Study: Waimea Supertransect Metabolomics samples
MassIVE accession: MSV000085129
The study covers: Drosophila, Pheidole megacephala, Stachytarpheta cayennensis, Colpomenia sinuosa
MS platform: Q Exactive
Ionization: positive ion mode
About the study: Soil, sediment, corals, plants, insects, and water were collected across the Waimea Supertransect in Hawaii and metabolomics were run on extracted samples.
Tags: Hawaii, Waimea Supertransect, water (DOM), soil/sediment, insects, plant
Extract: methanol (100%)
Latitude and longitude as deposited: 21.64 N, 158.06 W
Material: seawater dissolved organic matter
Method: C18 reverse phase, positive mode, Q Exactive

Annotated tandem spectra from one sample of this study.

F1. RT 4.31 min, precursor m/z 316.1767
**Top (over 50%)** 189.0910 [C12H13O2+] 207.1017 [C12H15O3+] 217.0861 [C13H13O3+] 221.1173 [C13H17O3+] 249.1124 [C14H17O4+] 267.1232 [C14H19O5+] 281.1389 [C15H21O5+]
**High (15 to 50%)** 161.0962 [C11H13O+] 165.0914 [C10H13O2+] 175.0756 179.0707 179.1066 [C11H15O2+] 193.0863 203.1070 [C13H15O2+] 207.0657 235.0604 235.0965 [C13H15O4+] 239.1280 [C13H19O4+] 267.0871 281.1747 285.0974 299.1497 [C15H23O6+]
ID: Likely formula C15H22O6 ([M+NH4]+, ion C15H26NO6+). (p = 0.93)

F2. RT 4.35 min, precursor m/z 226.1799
**Top (over 50%)** 180.1749 [C12H22N+] 226.1803 [C13H24NO2+ (precursor)]
**High (15 to 50%)** 81.0706 [C6H9+] 83.0862 [C6H11+] 95.0861 [C7H11+] 97.1018 [C7H13+] 107.0860 [C8H11+] 121.1015 [C9H13+] 124.0760 [C7H10NO+] 163.1483 [C12H19+] 166.1227 [C10H16NO+] 208.1699 [C13H22NO+]
**Mid (4 to 15%)** 79.0550 [C6H7+] 93.0705 [C7H9+] 97.0654 [C6H9O+] 109.1016 [C8H13+] 110.1049 111.0806 [C7H11O+] 124.1122 [C8H14N+] 173.1329 [C13H17+] 181.1588 [C12H21O+] 198.1855 [C12H24NO+]
ID: The ion is C13H24NO2+. (p = 1.00).
Possible structures (probability): 9% 13-amino-13-oxotridecanoic acid, NC(=O)CCCCCCCCCCCC(=O)O as [M+H-H2O]+ (in silico); 3% azacyclotetradecane-2,14-dione, O=C1CCCCCCCCCCCC(=O)N1 as [M+H]+; 3% 12-(methylamino)-12-oxododecanoic acid, CNC(=O)CCCCCCCCCCC(=O)O as [M+H-H2O]+; 85% other

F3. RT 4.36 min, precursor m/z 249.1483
**Top (over 50%)** 231.1381 [C15H19O2+] 249.1492 [C15H21O3+ (precursor)]
**High (15 to 50%)** 105.0704 [C8H9+] 119.0859 [C9H11+] 133.1014 [C10H13+] 135.0806 [C9H11O+] 143.0857 [C11H11+] 145.1014 [C11H13+] 147.0806 [C10H11O+] 157.1014 [C12H13+] 161.0963 [C11H13O+] 171.1172 [C13H15+] 172.1050 175.0758 [C11H11O2+] 175.1122 [C12H15O+] 185.1324 [C14H17+] 189.0550 189.0913 [C12H13O2+] 189.1275 [C13H17O+] 203.1065 [C13H15O2+] 203.1433 [C14H19O+]
**Mid (4 to 15%)** 213.1277 [C15H17O+]
ID: The ion is C15H21O3+. (p = 1.00)

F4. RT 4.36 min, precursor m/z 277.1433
**Top (over 50%)** 203.1067 [C13H15O2+] 217.0862 [C13H13O3+] 217.1221 245.0450 277.1440 [C16H21O4+ (precursor)]
**High (15 to 50%)** 157.1014 [C12H13+] 171.1167 [C13H15+] 175.0754 [C11H11O2+] 175.1120 [C12H15O+] 189.0912 [C12H13O2+] 189.1275 [C13H17O+] 199.0756 [C13H11O2+] 199.1118 [C14H15O+] 203.0708 [C12H11O3+] 215.1069 [C14H15O2+] 217.0512 231.1022 [C14H15O3+] 231.1379 [C15H19O2+] 245.0813 245.1179 [C15H17O3+] 259.0970 259.1334 [C16H19O3+]
ID: The ion is C16H21O4+. (p = 1.00)

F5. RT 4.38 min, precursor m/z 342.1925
**Top (over 50%)** 139.0755 [C8H11O2+] 187.1118 [C13H15O+] 215.1070 [C14H15O2+] 229.1226 [C15H17O2+] 233.0811 233.1170 [C14H17O3+] 247.1332 [C15H19O3+] 261.1489 [C16H21O3+] 265.1077 [C14H17O5+] 265.1440 [C15H21O4+] 275.1284 [C16H19O4+] 293.1023 293.1387 [C16H21O5+] 307.1544 [C17H23O5+] 325.1651 [C17H25O6+]
**High (15 to 50%)** 159.1168 [C12H15+] 205.0866 205.1224 [C13H17O2+] 219.1019 247.0967 [C14H15O4+] 279.1596 [C16H23O4+] 289.1439 [C17H21O4+]
ID: Likely formula C17H24O6 ([M+NH4]+, ion C17H28NO6+). (p = 0.98)

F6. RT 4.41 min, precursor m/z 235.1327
**Top (over 50%)** 151.0755 [C9H11O2+] 235.1333 [C14H19O3+ (precursor)]
**High (15 to 50%)** 105.0703 [C8H9+] 119.0859 [C9H11+] 123.0808 [C8H11O+] 133.1014 [C10H13+] 147.0806 [C10H11O+] 147.1170 [C11H15+] 157.1013 [C12H13+] 159.1170 [C12H15+] 161.0962 [C11H13O+] 161.1326 [C12H17+] 175.0756 [C11H11O2+] 175.1119 [C12H15O+] 175.1481 189.1275 [C13H17O+] 203.1068 [C13H15O2+] 217.1231 [C14H17O2+] 217.1586
**Mid (4 to 15%)** 107.0860 [C8H11+] 109.0652 [C7H9O+] 131.0858 [C10H11+]
ID: The ion is C14H19O3+. (p = 1.00)

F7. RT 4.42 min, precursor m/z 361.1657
**Top (over 50%)** 361.1646 [C20H25O6+ (precursor)]
**High (15 to 50%)** 81.0706 [C6H9+] 95.0859 [C7H11+] 109.0652 [C7H9O+] 121.0652 [C8H9O+] 133.1012 [C10H13+] 145.1014 [C11H13+] 159.0800 173.0958 [C12H13O+] 241.0860 [C15H13O3+] 241.1235 [C16H17O2+] 255.1378 [C17H19O2+] 269.1540 [C18H21O2+] 283.1332 [C18H19O3+] 301.1075 [C17H17O5+] 301.1479 312.1524 315.1592 [C19H23O4+] 329.1053 329.1396 [C19H21O5+] 343.1550 [C20H23O5+] 343.1914
ID: The ion is C20H25O6+. (p = 1.00)

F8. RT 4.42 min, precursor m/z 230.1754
**Top (over 50%)** 198.1490 [C11H20NO2+]
**High (15 to 50%)** 135.1170 [C10H15+] 152.1435 [C10H18N+] 153.1275 [C10H17O+]
**Mid (4 to 15%)** 81.0706 [C6H9+] 93.0705 [C7H9+] 95.0861 [C7H11+] 97.0653 [C6H9O+] 107.0860 [C8H11+] 121.1015 [C9H13+] 163.1119 [C11H15O+] 170.1541 [C10H20NO+] 180.1384 [C11H18NO+]
ID: Likely formula C12H23NO3 ([M+H]+, ion C12H24NO3+). Class: Fatty Acyls. (p = 1.00)

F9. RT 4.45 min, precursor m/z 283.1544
**Top (over 50%)** 109.0652 [C7H9O+] 209.0810 [C11H13O4+] 227.0915 [C11H15O5+] 265.1436 [C15H21O4+]
**High (15 to 50%)** 127.0756 [C7H11O2+] 145.1014 [C11H13+] 149.0599 [C9H9O2+] 163.0755 [C10H11O2+] 163.1119 [C11H15O+] 177.0912 [C11H13O2+] 183.1018 [C10H15O3+] 191.0705 191.1068 [C12H15O2+] 205.1224 [C13H17O2+] 219.1016 [C13H15O3+] 223.1327 [C13H19O3+] 233.1175 [C14H17O3+] 251.1280 [C14H19O4+]
**Mid (4 to 15%)** 81.0706 [C6H9+] 137.0599 [C8H9O2+] 173.0963 [C12H13O+] 223.0967 [C12H15O4+]
ID: Likely formula C15H22O5 ([M+H]+, ion C15H23O5+). (p = 0.95)

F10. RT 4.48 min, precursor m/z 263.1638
**Top (over 50%)** 263.1648 [C16H23O3+ (precursor)]
**High (15 to 50%)** 147.0806 [C10H11O+] 161.0962 [C11H13O+] 203.1068 [C13H15O2+]
**Mid (4 to 15%)** 119.0859 [C9H11+] 133.1014 [C10H13+] 135.0805 [C9H11O+] 143.0857 [C11H11+] 157.1012 [C12H13+] 159.1169 [C12H15+] 175.1119 [C12H15O+] 185.1326 [C14H17+] 189.0910 [C12H13O2+] 189.1274 [C13H17O+] 203.0701 203.1432 [C14H19O+] 207.1016 [C12H15O3+] 217.1225 [C14H17O2+] 219.1016 [C13H15O3+] 231.1017 245.1178 245.1542 [C16H21O2+]
ID: The ion is C16H23O3+. (p = 1.00)

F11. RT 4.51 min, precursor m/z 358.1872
**Top (over 50%)** 281.1383 [C15H21O5+]
**High (15 to 50%)** 123.0810 [C8H11O+] 157.1012 [C12H13+] 183.1021 [C10H15O3+] 189.0909 [C12H13O2+] 203.1070 217.1224 [C14H17O2+] 221.1174 [C13H17O3+] 231.1018 [C14H15O3+] 231.1378 [C15H19O2+] 249.1126 [C14H17O4+] 259.0967 [C15H15O4+] 259.1336 [C16H19O3+] 263.1282 [C15H19O4+] 277.1075 [C15H17O5+] 277.1440 [C16H21O4+] 291.1229 [C16H19O5+] 291.1592 309.0968 309.1337 [C16H21O6+] 309.1701 323.1493 [C17H23O6+]
ID: Likely formula C17H24O7 ([M+NH4]+, ion C17H28NO7+). (p = 0.96)

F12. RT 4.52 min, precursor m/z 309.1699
**Top (over 50%)** 83.0498 [C5H7O+] 157.1013 [C12H13+] 161.0962 [C11H13O+] 171.1172 [C13H15+] 175.0755 [C11H11O2+] 175.1118 [C12H15O+] 189.0912 [C12H13O2+] 189.1275 [C13H17O+] 203.1066 [C13H15O2+] 217.0865 217.1221 [C14H17O2+] 231.1024 [C14H15O3+] 231.1380 [C15H19O2+] 249.1126 [C14H17O4+] 249.1488 [C15H21O3+] 259.1329 [C16H19O3+] 277.1076 277.1438 [C16H21O4+] 291.1596 [C17H23O4+] 309.1698 [C17H25O5+ (precursor)]
**High (15 to 50%)** 213.1275 [C15H17O+] 235.0966 [C13H15O4+]
ID: The ion is C17H25O5+. (p = 1.00)

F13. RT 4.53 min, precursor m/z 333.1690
**Top (over 50%)** 333.1693 [C19H25O5+ (precursor)]
**High (15 to 50%)** 95.0863 [C7H11+] 119.0858 [C9H11+] 133.1010 [C10H13+] 149.0962 [C10H13O+] 157.1016 [C12H13+] 185.0962 [C13H13O+] 199.1119 [C14H15O+] 213.0906 213.1270 227.1422 241.0864 241.1224 [C16H17O2+] 255.1019 [C16H15O3+] 255.1383 [C17H19O2+] 273.0763 273.1127 [C16H17O4+] 273.1492 [C17H21O3+] 301.1082 301.1443 [C18H21O4+] 315.1592 [C19H23O4+] 315.1954
ID: The ion is C19H25O5+. (p = 1.00)

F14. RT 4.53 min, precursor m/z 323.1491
**Top (over 50%)** 203.1067 [C13H15O2+] 231.1017 [C14H15O3+] 245.1185 [C15H17O3+]
**High (15 to 50%)** 99.0445 [C5H7O2+] 119.0859 [C9H11+] 125.0600 [C7H9O2+] 151.0754 [C9H11O2+] 157.1012 [C12H13+] 175.0757 [C11H11O2+] 175.1120 [C12H15O+] 185.0960 [C13H13O+] 189.0912 [C12H13O2+] 213.0914 [C14H13O2+] 217.1219 227.1069 [C15H15O2+] 245.1549 [C16H21O2+] 263.1293 [C15H19O4+] 273.1136 [C16H17O4+] 291.1243 [C16H19O5+] 291.1602 305.1396 [C17H21O5+] 323.1491 [C17H23O6+ (precursor)]
ID: The ion is C17H23O6+. (p = 1.00) May be an in-source fragment of F11.

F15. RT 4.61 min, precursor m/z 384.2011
**Top (over 50%)** 229.1225 257.1174 [C16H17O3+] 275.1284 [C16H19O4+] 289.1439 [C17H21O4+] 317.1388 [C18H21O5+] 335.1495 [C18H23O6+] 349.1648 [C19H25O6+] 349.2016 367.1757 [C19H27O7+]
**High (15 to 50%)** 187.1116 [C13H15O+] 201.0912 [C13H13O2+] 215.1075 247.0966 247.1333 [C15H19O3+] 271.1335 [C17H19O3+] 275.0919 303.1229 [C17H19O5+] 307.1183 [C16H19O6+] 307.1550 [C17H23O5+] 317.1757 331.1907 335.1113
ID: Likely formula C19H26O7 ([M+NH4]+, ion C19H30NO7+). (p = 0.94)

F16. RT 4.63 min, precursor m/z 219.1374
**Top (over 50%)** 159.1170 [C12H15+] 177.0912 [C11H13O2+]
**High (15 to 50%)** 117.0702 [C9H9+] 121.0651 [C8H9O+]
**Mid (4 to 15%)** 91.0548 [C7H7+] 105.0703 [C8H9+] 131.0857 [C10H11+] 191.1067 [C12H15O2+] 219.1381 [C14H19O2+ (precursor)]
ID: The ion is C14H19O2+. (p = 1.00)

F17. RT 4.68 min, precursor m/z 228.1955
**Top (over 50%)** 95.0861 [C7H11+] 109.1016 [C8H13+] 175.1483 [C13H19+]
**High (15 to 50%)** 81.0705 [C6H9+] 83.0862 [C6H11+] 97.1017 [C7H13+] 119.0858 [C9H11+] 133.1014 [C10H13+] 193.1588 [C13H21O+]
**Mid (4 to 15%)** 79.0549 [C6H7+] 93.0704 [C7H9+] 97.0654 [C6H9O+] 105.0704 [C8H9+] 107.0860 [C8H11+] 111.0809 [C7H11O+] 123.1172 [C9H15+] 137.0963 147.1168 [C11H15+] 149.1326 [C11H17+] 151.1481 [C11H19+] 211.1694 [C13H23O2+] 228.1963 [C13H26NO2+ (precursor)]
ID: The ion is C13H26NO2+. Class: Fatty Acyls. (p = 1.00)

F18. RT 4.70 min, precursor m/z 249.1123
**Top (over 50%)** 99.0446 [C5H7O2+] 109.0652 [C7H9O+] 161.0961 [C11H13O+] 189.0911 [C12H13O2+] 189.1274 203.1068 [C13H15O2+] 231.1020 [C14H15O3+] 231.1385
**High (15 to 50%)** 81.0705 [C6H9+] 105.0703 [C8H9+] 119.0859 [C9H11+] 127.0392 [C6H7O3+] 133.1013 [C10H13+] 137.0599 [C8H9O2+] 151.0755 [C9H11O2+] 153.0547 [C8H9O3+] 157.1013 [C12H13+] 175.1119 [C12H15O+] 175.1480 185.0963 [C13H13O+] 203.1432 249.1123 [C14H17O4+ (precursor)]
ID: The ion is C14H17O4+. (p = 1.00)

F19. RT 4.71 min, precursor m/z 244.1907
**Top (over 50%)** 212.1647 [C12H22NO2+]
**High (15 to 50%)** 149.1327 [C11H17+] 166.1592 [C11H20N+]
**Mid (4 to 15%)** 81.0706 [C6H9+] 83.0862 [C6H11+] 93.0705 [C7H9+] 95.0861 [C7H11+] 97.0654 [C6H9O+] 107.0860 [C8H11+] 121.1016 [C9H13+] 159.1170 [C12H15+] 167.1432 [C11H19O+] 177.1275 [C12H17O+] 184.1698 [C11H22NO+] 194.1542 [C12H20NO+]
ID: Likely formula C13H25NO3 ([M+H]+, ion C13H26NO3+). (p = 1.00)

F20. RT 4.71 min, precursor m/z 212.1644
**Top (over 50%)** 149.1326 [C11H17+] 166.1592 [C11H20N+] 212.1647 [C12H22NO2+ (precursor)]
**High (15 to 50%)** 81.0706 [C6H9+] 83.0862 [C6H11+] 93.0705 [C7H9+] 95.0862 [C7H11+] 97.0653 [C6H9O+] 107.0860 [C8H11+] 121.1014 [C9H13+] 167.1433 [C11H19O+] 194.1535
**Mid (4 to 15%)** 79.0550 [C6H7+] 86.0607 [C4H8NO+] 97.1016 [C7H13+] 100.0763 [C5H10NO+] 109.1018 [C8H13+] 111.0809 [C7H11O+] 114.0916 [C6H12NO+] 123.1172 [C9H15+] 159.1172 [C12H15+] 184.1698 [C11H22NO+]
ID: The ion is C12H22NO2+. (p = 1.00) Co-elutes with F19, which gives this ion as a fragment: possibly formed in the source.
